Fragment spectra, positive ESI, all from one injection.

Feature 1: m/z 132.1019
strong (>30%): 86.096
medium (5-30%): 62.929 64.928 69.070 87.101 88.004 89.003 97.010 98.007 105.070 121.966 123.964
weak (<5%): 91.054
C6H14NO2+; most likely C6H13NO2 as [M+H]+. No structure assigned. Estimated probability 0.97. tR 5.0 min.
Fragment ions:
  69.070 C5H9+
  86.096 C5H12N+
Ranked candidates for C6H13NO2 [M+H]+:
  39% Leucine, CC(C)CC(N)C(=O)O
  13% Isoleucine, CCC(C)C(N)C(=O)O
  48% something else

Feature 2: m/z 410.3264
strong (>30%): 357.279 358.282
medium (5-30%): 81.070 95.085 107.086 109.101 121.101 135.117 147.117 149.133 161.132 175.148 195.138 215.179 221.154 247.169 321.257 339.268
Neutral formula C24H40O4 ([M+NH4]+); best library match Deoxycholic acid, SMILES CC(CCC(=O)O)C1CCC2C3CCC4CC(O)CCC4(C)C3CC(O)C12C. Alternative with the same formula: ChenoDeoxyCholic acid (CC(CCC(=O)O)C1CCC2C3C(O)CC4CC(O)CCC4(C)C3CCC12C). tR 5.0 min.
Fragment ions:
  81.070 C6H9+
  95.085 C7H11+
  107.086 C8H11+
  109.101 C8H13+
  121.101 C9H13+
  135.117 C10H15+
  147.117 C11H15+
  149.133 C11H17+
  161.132 C12H17+
  175.148 C13H19+
  195.138 C12H19O2+
  215.179 C16H23+
  221.154 C14H21O2+
  321.257 C24H33+
  339.268 C24H35O+
  357.279 C24H37O2+

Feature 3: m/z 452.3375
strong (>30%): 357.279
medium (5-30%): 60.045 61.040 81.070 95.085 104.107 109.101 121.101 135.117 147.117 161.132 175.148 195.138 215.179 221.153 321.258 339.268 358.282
Ion formula C26H46NO5+; adduct and structure open. Class: Steroids and steroid derivatives. Estimated probability 0.99. tR 5.0 min.
Fragment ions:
  81.070 C6H9+
  95.085 C7H11+
  109.101 C8H13+
  121.101 C9H13+
  135.117 C10H15+
  147.117 C11H15+
  161.132 C12H17+
  175.148 C13H19+
  195.138 C12H19O2+
  215.179 C16H23+
  221.153 C14H21O2+
  321.258 C24H33+
  339.268 C24H35O+
  357.279 C24H37O2+

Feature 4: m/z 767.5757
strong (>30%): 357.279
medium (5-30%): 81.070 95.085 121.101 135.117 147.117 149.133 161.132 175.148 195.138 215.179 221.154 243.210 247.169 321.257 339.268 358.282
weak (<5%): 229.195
Ion formula C48H79O7+; adduct and structure open. This ion alone may not settle the call. Estimated probability 0.96. tR 5.0 min.
Fragment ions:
  81.070 C6H9+
  95.085 C7H11+
  121.101 C9H13+
  135.117 C10H15+
  147.117 C11H15+
  149.133 C11H17+
  161.132 C12H17+
  175.148 C13H19+
  195.138 C12H19O2+
  215.179 C16H23+
  221.154 C14H21O2+
  229.195 C17H25+
  243.210 C18H27+
  247.169 C16H23O2+
  321.257 C24H33+
  339.268 C24H35O+
  357.279 C24H37O2+

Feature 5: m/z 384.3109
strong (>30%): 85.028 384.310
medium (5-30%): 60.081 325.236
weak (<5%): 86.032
[M+H]+ of CAR 15:1, C22H41NO4 (rule-based lipid annotation). Double-bond position and branching are not determined. tR 5.0 min.
Fragment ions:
  60.081 C3H10N+
  85.028 C4H5O2+
  325.236 C19H33O4+
  384.310 C22H42NO4+ (precursor)

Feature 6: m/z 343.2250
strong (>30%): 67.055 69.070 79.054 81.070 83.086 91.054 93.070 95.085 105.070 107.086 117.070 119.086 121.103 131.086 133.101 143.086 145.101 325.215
Ion formula C22H31O3+; adduct and structure open. Estimated probability 1.00. tR 5.1 min.
Fragment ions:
  67.055 C5H7+
  69.070 C5H9+
  79.054 C6H7+
  81.070 C6H9+
  83.086 C6H11+
  91.054 C7H7+
  93.070 C7H9+
  95.085 C7H11+
  105.070 C8H9+
  107.086 C8H11+
  117.070 C9H9+
  119.086 C9H11+
  131.086 C10H11+
  133.101 C10H13+
  143.086 C11H11+
  145.101 C11H13+
  325.215 C22H29O2+

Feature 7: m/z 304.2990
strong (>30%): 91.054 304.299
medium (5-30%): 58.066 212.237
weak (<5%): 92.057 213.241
Benzododecinium, CCCCCCCCCCCC[N+](C)(C)Cc1ccccc1 or a close isomer (C21H38N, [M]+). Class: Benzene and substituted derivatives. Estimated probability 0.96. tR 5.1 min.
Fragment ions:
  58.066 C3H8N+
  91.054 C7H7+
  212.237 C14H30N+
  304.299 C21H38N+ (precursor)
Ranked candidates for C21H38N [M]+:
  96% Benzododecinium, CCCCCCCCCCCC[N+](C)(C)Cc1ccccc1
  4% something else

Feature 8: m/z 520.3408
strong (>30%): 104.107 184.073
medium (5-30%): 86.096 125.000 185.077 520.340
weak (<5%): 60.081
[M+H]+ of LPC 18:2, C26H50NO7P (rule-based lipid annotation). Double-bond position and branching are not determined. tR 5.1 min.
Fragment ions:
  60.081 C3H10N+
  86.096 C5H12N+
  104.107 C5H14NO+
  125.000 C2H6O4P+
  184.073 C5H15NO4P+
  520.340 C26H51NO7P+ (precursor)

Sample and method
Species: Mus musculus
Acquired on: Q-Exactive
Preparation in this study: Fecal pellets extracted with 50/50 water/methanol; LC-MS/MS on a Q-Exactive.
Cage: 12
Genotype: LDLR knockout
Medium: high-fat diet
Dose: 4 weeks
Extract: 50/50 water/methanol
Time: collection 8
Latitude and longitude as deposited: 32.84 N, 117.26 W
Treatment: room air control
Material: feces
Setting: On counter
Dataset: Mouse Fecal Metabolites
